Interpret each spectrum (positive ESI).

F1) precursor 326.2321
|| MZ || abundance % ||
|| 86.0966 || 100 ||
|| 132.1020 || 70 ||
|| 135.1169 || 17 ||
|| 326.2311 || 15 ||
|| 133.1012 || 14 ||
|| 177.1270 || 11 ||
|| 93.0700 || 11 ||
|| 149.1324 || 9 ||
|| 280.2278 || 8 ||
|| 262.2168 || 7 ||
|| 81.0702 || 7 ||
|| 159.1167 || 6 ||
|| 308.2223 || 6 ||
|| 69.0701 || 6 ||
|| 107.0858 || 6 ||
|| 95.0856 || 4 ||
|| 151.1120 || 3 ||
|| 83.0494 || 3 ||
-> Ion formula C18H32NO4+; adduct and structure open. Likely class: Carboxylic acids and derivatives. Estimated probability 1.00. RT = 4.1 min.
Peaks:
69.0701 C5H9+
81.0702 C6H9+
86.0966 C5H12N+
93.0700 C7H9+
107.0858 C8H11+
132.1020 C6H14NO2+
133.1012 C10H13+
135.1169 C10H15+
149.1324 C11H17+
159.1167 C12H15+
177.1270 C12H17O+
262.2168 C17H28NO+
280.2278 C17H30NO2+
308.2223 C18H30NO3+
326.2311 precursor
Candidates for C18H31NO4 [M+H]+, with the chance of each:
N-<9,10-dihydrojasmonoyl>-(S)-isoleucine, CCCCCC1C(=O)CCC1CC(=O)NC(C(=O)O)C(C)CC 21%
none of these 79%

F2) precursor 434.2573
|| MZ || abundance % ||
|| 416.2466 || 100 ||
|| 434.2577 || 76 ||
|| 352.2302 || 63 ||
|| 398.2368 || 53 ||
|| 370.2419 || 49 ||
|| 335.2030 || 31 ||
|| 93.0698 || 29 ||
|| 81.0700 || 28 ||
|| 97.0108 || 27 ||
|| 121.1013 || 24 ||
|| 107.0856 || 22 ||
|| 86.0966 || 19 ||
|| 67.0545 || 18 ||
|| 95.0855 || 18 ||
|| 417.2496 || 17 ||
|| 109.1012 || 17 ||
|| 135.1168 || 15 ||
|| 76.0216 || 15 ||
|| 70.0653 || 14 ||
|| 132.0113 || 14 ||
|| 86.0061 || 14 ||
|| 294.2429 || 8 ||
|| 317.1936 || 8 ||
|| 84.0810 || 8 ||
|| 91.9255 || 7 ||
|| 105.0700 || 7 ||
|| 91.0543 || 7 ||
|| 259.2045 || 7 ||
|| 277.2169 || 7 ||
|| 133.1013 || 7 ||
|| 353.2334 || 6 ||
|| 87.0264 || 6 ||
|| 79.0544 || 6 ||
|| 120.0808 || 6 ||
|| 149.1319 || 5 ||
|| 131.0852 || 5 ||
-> Ion C21H40NO6S+, likely [M+H]+ of C21H39NO6S; structure open. Estimated probability 0.97. RT = 3.7 min.
Peaks:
67.0545 C5H7+
70.0653 C4H8N+
76.0216 C2H6NS+
79.0544 C6H7+
81.0700 C6H9+
84.0810 C5H10N+
86.0061 C3H4NS+
86.0966 C5H12N+
87.0264 C4H7S+
91.0543 C7H7+
93.0698 C7H9+
95.0855 C7H11+
97.0108 C5H5S+
105.0700 C8H9+
107.0856 C8H11+
109.1012 C8H13+
120.0808 C8H10N+
121.1013 C9H13+
131.0852 C10H11+
132.0113 C4H6NO2S+
133.1013 C10H13+
135.1168 C10H15+
149.1319 C11H17+
277.2169 C18H29O2+
294.2429 C18H32NO2+
317.1936 C20H29OS+
335.2030 C20H31O2S+
352.2302 C20H34NO2S+
370.2419 C20H36NO3S+
398.2368 C21H36NO4S+
416.2466 C21H38NO5S+
434.2577 precursor

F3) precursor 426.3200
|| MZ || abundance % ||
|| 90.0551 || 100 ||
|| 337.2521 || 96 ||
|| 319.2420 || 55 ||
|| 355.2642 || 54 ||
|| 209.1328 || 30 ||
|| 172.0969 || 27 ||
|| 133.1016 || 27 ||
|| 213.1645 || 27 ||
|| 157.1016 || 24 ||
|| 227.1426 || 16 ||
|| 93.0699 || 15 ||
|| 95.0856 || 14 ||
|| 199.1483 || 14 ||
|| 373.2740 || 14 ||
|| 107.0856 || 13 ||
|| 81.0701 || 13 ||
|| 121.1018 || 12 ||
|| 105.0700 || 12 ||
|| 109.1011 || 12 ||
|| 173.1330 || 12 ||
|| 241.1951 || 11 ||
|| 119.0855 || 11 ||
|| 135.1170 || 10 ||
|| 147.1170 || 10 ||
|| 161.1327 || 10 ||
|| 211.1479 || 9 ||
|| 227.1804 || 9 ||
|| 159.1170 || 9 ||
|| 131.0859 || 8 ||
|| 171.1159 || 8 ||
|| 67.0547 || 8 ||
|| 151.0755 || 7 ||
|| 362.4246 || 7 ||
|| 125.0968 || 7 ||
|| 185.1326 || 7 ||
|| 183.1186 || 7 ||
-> Ion formula C24H44NO5+; adduct and structure open. Estimated probability 0.99. RT = 4.6 min.
Peaks:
67.0547 C5H7+
81.0701 C6H9+
93.0699 C7H9+
95.0856 C7H11+
105.0700 C8H9+
107.0856 C8H11+
109.1011 C8H13+
119.0855 C9H11+
121.1018 C9H13+
125.0968 C8H13O+
131.0859 C10H11+
133.1016 C10H13+
135.1170 C10H15+
147.1170 C11H15+
151.0755 C9H11O2+
157.1016 C12H13+
159.1170 C12H15+
161.1327 C12H17+
172.0969 C8H14NO3+
173.1330 C13H17+
185.1326 C14H17+
199.1483 C15H19+
209.1328 C16H17+
211.1479 C16H19+
213.1645 C16H21+
227.1426 C16H19O+
227.1804 C17H23+
337.2521 C24H33O+
355.2642 C24H35O2+
373.2740 C24H37O3+

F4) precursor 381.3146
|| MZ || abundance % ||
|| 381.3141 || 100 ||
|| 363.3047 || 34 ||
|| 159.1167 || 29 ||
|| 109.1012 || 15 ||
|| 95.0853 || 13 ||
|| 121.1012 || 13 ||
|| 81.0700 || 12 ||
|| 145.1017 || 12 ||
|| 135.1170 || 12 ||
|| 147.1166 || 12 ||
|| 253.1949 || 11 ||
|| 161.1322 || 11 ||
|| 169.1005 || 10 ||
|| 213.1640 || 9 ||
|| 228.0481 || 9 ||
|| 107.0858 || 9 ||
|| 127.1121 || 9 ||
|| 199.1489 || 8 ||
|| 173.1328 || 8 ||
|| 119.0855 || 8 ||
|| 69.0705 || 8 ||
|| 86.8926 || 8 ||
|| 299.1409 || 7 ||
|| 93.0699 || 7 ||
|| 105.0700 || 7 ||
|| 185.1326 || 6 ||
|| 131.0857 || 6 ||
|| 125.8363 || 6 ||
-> Ion formula C27H41O+; adduct and structure open. Likely class: Steroids and steroid derivatives. Estimated probability 0.98. RT = 4.3 min.
Peaks:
69.0705 C5H9+
81.0700 C6H9+
93.0699 C7H9+
95.0853 C7H11+
105.0700 C8H9+
107.0858 C8H11+
109.1012 C8H13+
119.0855 C9H11+
121.1012 C9H13+
127.1121 C8H15O+
131.0857 C10H11+
135.1170 C10H15+
145.1017 C11H13+
147.1166 C11H15+
159.1167 C12H15+
161.1322 C12H17+
169.1005 C13H13+
173.1328 C13H17+
185.1326 C14H17+
199.1489 C15H19+
213.1640 C16H21+
253.1949 C19H25+
363.3047 C27H39+
381.3141 precursor
Candidates, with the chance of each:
C=C(C)CC=CC(C)C1CCC2C3=CC=C4CC(O)CCC4(C)C3CCC21C as [M+H]+ 8%
CC(C=CC1CC1C)C1CCC2C3=CC=C4CC(O)CCC4(C)C3CCC21C as [M+H]+ 7%
Secalciferol, C=C1CCC(O)CC1=CC=C1CCCC2(C)C1CCC2C(C)CCC(O)C(C)(C)O as [M+H-2H2O]+ 5%
none of these 80%

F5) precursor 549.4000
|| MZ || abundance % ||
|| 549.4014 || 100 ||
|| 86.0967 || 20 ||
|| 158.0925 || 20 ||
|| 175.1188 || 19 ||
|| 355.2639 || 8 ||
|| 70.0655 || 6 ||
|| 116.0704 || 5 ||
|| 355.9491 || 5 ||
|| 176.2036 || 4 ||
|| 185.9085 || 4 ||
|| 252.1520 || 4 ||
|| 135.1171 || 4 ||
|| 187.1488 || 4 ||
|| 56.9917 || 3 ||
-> Ion C30H53N4O5+, likely [M+H]+ of C30H52N4O5; structure open. Estimated probability 0.90. RT = 4.5 min.
Peaks:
70.0655 C4H8N+
86.0967 C5H12N+
116.0704 C5H10NO2+
135.1171 C10H15+
158.0925 C6H12N3O2+
175.1188 C6H15N4O2+
187.1488 C14H19+
252.1520 C18H20O+•
355.2639 C24H35O2+
549.4014 precursor

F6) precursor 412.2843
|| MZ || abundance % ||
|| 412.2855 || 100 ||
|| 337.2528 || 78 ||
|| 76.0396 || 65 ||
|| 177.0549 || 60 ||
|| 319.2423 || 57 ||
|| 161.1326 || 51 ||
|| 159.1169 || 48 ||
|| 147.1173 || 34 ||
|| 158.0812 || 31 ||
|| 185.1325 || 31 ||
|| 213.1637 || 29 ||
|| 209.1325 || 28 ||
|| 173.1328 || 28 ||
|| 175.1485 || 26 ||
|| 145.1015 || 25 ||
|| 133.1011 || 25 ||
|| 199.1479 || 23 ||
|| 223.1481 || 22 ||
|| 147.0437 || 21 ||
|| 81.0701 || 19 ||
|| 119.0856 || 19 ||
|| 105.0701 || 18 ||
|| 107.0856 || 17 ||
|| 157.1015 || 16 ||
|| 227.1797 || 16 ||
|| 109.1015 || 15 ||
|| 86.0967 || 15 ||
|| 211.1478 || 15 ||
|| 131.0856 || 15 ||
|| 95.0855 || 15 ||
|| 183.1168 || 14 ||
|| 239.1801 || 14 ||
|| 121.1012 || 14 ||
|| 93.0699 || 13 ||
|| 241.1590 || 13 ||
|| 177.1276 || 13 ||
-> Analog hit: glycodeoxycholic acid | CC(CCC(=O)NCC(=O)O)C1CCC2C3CCC4CC(O)CCC4(C)C3CC(O)C12C | [M+H-2H2O]+ | delta -2.0157 | -H2. That gives C26H38NO3+. The formula is firmer than the structure. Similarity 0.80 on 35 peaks. RT = 4.1 min.
Peaks:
76.0396 C2H6NO2+
81.0701 C6H9+
93.0699 C7H9+
95.0855 C7H11+
105.0701 C8H9+
107.0856 C8H11+
109.1015 C8H13+
119.0856 C9H11+
121.1012 C9H13+
131.0856 C10H11+
133.1011 C10H13+
145.1015 C11H13+
147.1173 C11H15+
157.1015 C12H13+
158.0812 C7H12NO3+
159.1169 C12H15+
161.1326 C12H17+
173.1328 C13H17+
175.1485 C13H19+
177.1276 C12H17O+
185.1325 C14H17+
199.1479 C15H19+
209.1325 C16H17+
211.1478 C16H19+
213.1637 C16H21+
223.1481 C17H19+
227.1797 C17H23+
239.1801 C18H23+
241.1590 C17H21O+
319.2423 C24H31+
337.2528 C24H33O+
412.2855 precursor

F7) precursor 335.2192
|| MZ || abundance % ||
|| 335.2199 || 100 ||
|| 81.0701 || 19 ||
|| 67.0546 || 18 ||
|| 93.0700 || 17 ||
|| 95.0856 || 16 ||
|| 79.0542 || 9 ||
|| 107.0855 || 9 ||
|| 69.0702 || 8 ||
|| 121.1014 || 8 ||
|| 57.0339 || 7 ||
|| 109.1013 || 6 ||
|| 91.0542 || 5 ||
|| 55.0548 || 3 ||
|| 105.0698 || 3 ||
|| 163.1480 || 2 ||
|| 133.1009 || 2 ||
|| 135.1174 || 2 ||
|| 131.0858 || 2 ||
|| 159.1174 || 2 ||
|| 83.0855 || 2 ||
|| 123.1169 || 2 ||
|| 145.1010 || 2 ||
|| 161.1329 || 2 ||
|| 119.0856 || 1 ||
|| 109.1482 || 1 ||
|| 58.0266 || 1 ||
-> Ion C18H32NaO4+, likely [M+Na]+ of C18H32O4; structure open. Estimated probability 0.76. RT = 5.6 min.
Peaks:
55.0548 C4H7+
57.0339 C3H5O+
67.0546 C5H7+
69.0702 C5H9+
79.0542 C6H7+
81.0701 C6H9+
83.0855 C6H11+
91.0542 C7H7+
93.0700 C7H9+
95.0856 C7H11+
105.0698 C8H9+
107.0855 C8H11+
109.1013 C8H13+
119.0856 C9H11+
121.1014 C9H13+
123.1169 C9H15+
131.0858 C10H11+
133.1009 C10H13+
135.1174 C10H15+
145.1010 C11H13+
159.1174 C12H15+
161.1329 C12H17+
163.1480 C12H19+
335.2199 precursor

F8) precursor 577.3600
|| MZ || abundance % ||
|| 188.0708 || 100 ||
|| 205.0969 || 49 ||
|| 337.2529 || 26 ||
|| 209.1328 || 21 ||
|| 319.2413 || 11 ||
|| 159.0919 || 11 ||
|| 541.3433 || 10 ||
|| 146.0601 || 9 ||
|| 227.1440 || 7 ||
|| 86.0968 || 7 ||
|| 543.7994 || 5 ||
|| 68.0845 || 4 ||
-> Trp-CA, CC(CCC(=O)NC(Cc1c[nH]c2ccccc12)C(=O)O)C1CCC2C3C(O)CC4CC(O)CCC4(C)C3CC(O)C12C or a close isomer (C35H50N2O6, [M+H-H2O]+). Likely class: Steroids and steroid derivatives. Estimated probability 0.96. RT = 5.2 min.
Peaks:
86.0968 C5H12N+
146.0601 C9H8NO+
159.0919 C10H11N2+
188.0708 C11H10NO2+
205.0969 C11H13N2O2+
209.1328 C16H17+
227.1440 C16H19O+
319.2413 C24H31+
337.2529 C24H33O+
541.3433 C35H45N2O3+
Candidates, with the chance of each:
Trp-CA, CC(CCC(=O)NC(Cc1c[nH]c2ccccc12)C(=O)O)C1CCC2C3C(O)CC4CC(O)CCC4(C)C3CC(O)C12C as [M+H-H2O]+ 27%
CC(CCC(=O)NC(Cc1c[nH]c2ccccc12)C(=O)O)C1CCC2C3C(=O)CC4CC(O)CCC4(C)C3CCC12C as [M+H]+ 10%
CC(CCC(=O)NC(Cc1c[nH]c2ccccc12)C(=O)O)C1CCC2C3CCC4CC(=O)CCC4(C)C3CC(O)C12C as [M+H]+ (in silico) 3%
none of these 60%

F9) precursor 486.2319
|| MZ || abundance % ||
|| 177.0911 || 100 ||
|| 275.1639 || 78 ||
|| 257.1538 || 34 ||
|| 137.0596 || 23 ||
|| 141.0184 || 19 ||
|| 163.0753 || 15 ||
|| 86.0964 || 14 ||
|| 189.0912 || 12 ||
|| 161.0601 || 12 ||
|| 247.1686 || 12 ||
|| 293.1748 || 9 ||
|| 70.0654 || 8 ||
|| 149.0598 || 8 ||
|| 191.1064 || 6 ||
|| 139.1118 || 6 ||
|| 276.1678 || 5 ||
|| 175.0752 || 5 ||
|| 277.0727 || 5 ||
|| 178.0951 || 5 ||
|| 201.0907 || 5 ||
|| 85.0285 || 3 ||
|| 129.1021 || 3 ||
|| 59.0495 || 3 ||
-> Ion C23H36NO10+, likely [M+NH4]+ of C23H32O10; structure open. Estimated probability 0.97. RT = 4.0 min.
Peaks:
137.0596 C8H9O2+
139.1118 C9H15O+
141.0184 C6H5O4+
149.0598 C9H9O2+
161.0601 C10H9O2+
163.0753 C10H11O2+
175.0752 C11H11O2+
177.0911 C11H13O2+
189.0912 C12H13O2+
191.1064 C12H15O2+
201.0907 C13H13O2+
247.1686 C16H23O2+
257.1538 C17H21O2+
275.1639 C17H23O3+
293.1748 C17H25O4+

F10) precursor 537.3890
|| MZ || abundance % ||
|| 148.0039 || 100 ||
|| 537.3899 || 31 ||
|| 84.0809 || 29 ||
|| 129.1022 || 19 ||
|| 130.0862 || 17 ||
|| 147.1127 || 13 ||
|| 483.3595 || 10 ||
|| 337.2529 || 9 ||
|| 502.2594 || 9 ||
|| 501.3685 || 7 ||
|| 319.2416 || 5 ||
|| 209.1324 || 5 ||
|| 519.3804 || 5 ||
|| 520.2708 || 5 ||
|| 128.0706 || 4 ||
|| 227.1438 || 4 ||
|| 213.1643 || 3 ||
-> Ion C30H53N2O6+, likely [M+H]+ of C30H52N2O6; structure open. Likely class: Steroids and steroid derivatives. Estimated probability 0.92. RT = 4.0 min.
Peaks:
84.0809 C5H10N+
130.0862 C6H12NO2+
147.1127 C6H15N2O2+
209.1324 C16H17+
483.3595 C30H47N2O3+
501.3685 C30H49N2O4+
519.3804 C30H51N2O5+
537.3899 precursor

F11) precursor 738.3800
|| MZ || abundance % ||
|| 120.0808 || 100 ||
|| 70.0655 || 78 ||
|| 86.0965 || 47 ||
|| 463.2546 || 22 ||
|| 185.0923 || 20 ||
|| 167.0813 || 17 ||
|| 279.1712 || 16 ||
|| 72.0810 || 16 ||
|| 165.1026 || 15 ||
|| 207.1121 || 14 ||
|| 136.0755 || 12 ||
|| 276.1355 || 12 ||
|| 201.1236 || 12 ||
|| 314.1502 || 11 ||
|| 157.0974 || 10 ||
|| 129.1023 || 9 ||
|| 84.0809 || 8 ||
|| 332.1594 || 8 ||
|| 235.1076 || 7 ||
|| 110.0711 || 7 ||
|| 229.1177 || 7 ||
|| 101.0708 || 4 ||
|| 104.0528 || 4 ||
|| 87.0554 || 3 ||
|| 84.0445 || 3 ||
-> Ion C37H52N7O9+, likely [M+H]+ of C37H51N7O9; structure open. Estimated probability 0.98. RT = 3.5 min.
Peaks:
70.0655 C4H8N+
72.0810 C4H10N+
84.0809 C5H10N+
86.0965 C5H12N+
110.0711 C5H8N3+
120.0808 C8H10N+
136.0755 C8H10NO+
157.0974 C7H13N2O2+
165.1026 C9H13N2O+
167.0813 C8H11N2O2+
185.0923 C8H13N2O3+
201.1236 C9H17N2O3+
207.1121 C11H15N2O2+
229.1177 C10H17N2O4+
235.1076 C12H15N2O3+
276.1355 C14H18N3O3+
279.1712 C15H23N2O3+
314.1502 C17H20N3O3+
463.2546 C23H35N4O6+

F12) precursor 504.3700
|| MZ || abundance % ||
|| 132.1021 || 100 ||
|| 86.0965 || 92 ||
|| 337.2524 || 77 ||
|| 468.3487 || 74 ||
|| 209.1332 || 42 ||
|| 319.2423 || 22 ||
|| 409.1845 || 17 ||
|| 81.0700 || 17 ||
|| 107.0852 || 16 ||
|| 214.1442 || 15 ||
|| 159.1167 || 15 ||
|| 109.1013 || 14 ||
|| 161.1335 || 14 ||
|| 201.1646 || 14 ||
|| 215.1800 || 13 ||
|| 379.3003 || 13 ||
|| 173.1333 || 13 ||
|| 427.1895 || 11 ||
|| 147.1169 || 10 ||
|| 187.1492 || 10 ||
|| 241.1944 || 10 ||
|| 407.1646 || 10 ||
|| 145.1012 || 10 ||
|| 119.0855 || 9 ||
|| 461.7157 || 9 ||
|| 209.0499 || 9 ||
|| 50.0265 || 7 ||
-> Ion formula C30H50NO5+; adduct and structure open. Estimated probability 1.00. RT = 5.2 min.
Peaks:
81.0700 C6H9+
86.0965 C5H12N+
107.0852 C8H11+
109.1013 C8H13+
119.0855 C9H11+
132.1021 C6H14NO2+
145.1012 C11H13+
147.1169 C11H15+
159.1167 C12H15+
161.1335 C12H17+
173.1333 C13H17+
187.1492 C14H19+
201.1646 C15H21+
209.1332 C16H17+
214.1442 C11H20NO3+
215.1800 C16H23+
241.1944 C18H25+
379.3003 C27H39O+
468.3487 C30H46NO3+

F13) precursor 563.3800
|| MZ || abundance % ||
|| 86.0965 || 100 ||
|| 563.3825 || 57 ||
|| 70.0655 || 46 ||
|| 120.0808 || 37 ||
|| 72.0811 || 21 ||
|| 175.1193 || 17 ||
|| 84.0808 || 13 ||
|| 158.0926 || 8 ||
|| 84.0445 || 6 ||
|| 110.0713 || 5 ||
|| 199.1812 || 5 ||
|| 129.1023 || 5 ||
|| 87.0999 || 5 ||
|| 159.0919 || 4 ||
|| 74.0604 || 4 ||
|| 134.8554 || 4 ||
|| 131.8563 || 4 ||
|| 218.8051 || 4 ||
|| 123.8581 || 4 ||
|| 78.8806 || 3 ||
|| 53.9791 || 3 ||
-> Ion formula C30H51N4O6+; adduct and structure open. Another ion of the same compound would help confirm this. Estimated probability 0.92. RT = 3.9 min.
Peaks:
70.0655 C4H8N+
72.0811 C4H10N+
74.0604 C3H8NO+
84.0445 C4H6NO+
84.0808 C5H10N+
86.0965 C5H12N+
110.0713 C5H8N3+
120.0808 C8H10N+
158.0926 C6H12N3O2+
159.0919 C10H11N2+
175.1193 C6H15N4O2+
199.1812 C11H23N2O+
563.3825 precursor

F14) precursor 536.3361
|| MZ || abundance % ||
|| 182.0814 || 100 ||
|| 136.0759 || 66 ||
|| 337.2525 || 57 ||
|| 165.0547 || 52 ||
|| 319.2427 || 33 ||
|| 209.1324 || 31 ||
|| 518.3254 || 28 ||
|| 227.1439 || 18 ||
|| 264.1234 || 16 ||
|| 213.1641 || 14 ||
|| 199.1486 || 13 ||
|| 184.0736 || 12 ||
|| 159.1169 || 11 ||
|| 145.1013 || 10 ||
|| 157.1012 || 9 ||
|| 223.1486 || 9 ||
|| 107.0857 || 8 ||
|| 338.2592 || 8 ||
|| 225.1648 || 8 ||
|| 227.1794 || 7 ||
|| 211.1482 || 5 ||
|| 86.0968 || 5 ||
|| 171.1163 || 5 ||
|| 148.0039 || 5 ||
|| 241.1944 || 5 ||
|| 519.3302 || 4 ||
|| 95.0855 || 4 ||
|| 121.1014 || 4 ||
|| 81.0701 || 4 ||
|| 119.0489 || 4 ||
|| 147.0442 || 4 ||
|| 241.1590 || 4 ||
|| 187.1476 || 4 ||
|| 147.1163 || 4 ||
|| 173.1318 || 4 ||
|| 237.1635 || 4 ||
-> Ion formula C33H46NO5+; adduct and structure open. Estimated probability 1.00. RT = 4.7 min.
Peaks:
81.0701 C6H9+
86.0968 C5H12N+
95.0855 C7H11+
107.0857 C8H11+
119.0489 C8H7O+
121.1014 C9H13+
136.0759 C8H10NO+
145.1013 C11H13+
157.1012 C12H13+
159.1169 C12H15+
165.0547 C9H9O3+
171.1163 C13H15+
182.0814 C9H12NO3+
184.0736 C9H12O4+•
199.1486 C15H19+
209.1324 C16H17+
211.1482 C16H19+
213.1641 C16H21+
223.1486 C17H19+
225.1648 C17H21+
227.1439 C16H19O+
227.1794 C17H23+
241.1944 C18H25+
264.1234 C14H18NO4+
319.2427 C24H31+
337.2525 C24H33O+
518.3254 C33H44NO4+

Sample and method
Species: Mus musculus
Mass spectrometer: Q Exactive
Sample: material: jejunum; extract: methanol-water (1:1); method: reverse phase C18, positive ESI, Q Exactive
Project: ABX 3D Mouse Plates 1-16
Tags: 3DMouse
MassIVE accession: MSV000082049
